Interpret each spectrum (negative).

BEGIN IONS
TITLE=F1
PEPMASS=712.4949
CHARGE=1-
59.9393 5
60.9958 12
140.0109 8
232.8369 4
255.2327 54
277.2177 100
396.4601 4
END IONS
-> Head-group and chain ions give phosphatidylethanolamine: PE 16:0_18:3, C39H72NO8P, [M-H]-. Retention time: 9.7 min.
Peak formulas, by exact mass: 277.2177 C18H29O2- | 396.4601 C27H58N-

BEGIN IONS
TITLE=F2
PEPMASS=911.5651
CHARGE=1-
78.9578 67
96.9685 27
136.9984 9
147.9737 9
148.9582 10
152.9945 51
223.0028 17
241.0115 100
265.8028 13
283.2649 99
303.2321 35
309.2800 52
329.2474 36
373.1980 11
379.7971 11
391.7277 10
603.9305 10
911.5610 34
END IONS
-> Lipid: PI 20:1_20:4 (C49H85O13P, [M-H]-). Retention time: 9.8 min.
Peak formulas, by exact mass: 223.0028 C6H8O7P- | 283.2649 C18H35O2- | 309.2800 C20H37O2- | 373.1980 C29H25- | 911.5610 C49H84O13P- precursor

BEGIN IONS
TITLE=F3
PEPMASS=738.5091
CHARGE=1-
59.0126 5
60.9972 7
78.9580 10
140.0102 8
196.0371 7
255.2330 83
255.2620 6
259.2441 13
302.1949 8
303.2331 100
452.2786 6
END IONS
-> [M-H]- of PE 16:0_20:4, C41H74NO8P; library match, given at the level the spectrum supports. Class: phosphatidylethanolamine. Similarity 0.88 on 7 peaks. Retention time: 9.9 min.
Peak formulas, by exact mass: 255.2330 C16H31O2- | 259.2441 C19H31- | 303.2331 C20H31O2- | 452.2786 C21H43NO7P-

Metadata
Organism: Mus musculus
Acquired on: Thermo Q Exactive HF-X Orbitrap
Study design: Mice carrying the p53 K316P mutation, which shifts p53 toward the cytoplasm, show higher liver lipid levels. Liver lipidomics compared four wild type and four K316P mutant mice to probe the mechanism.
Strain: C57BL/6J
Material: liver
Extract: water/methanol/MTBE liquid-liquid partition
Genotype: wild type
Method: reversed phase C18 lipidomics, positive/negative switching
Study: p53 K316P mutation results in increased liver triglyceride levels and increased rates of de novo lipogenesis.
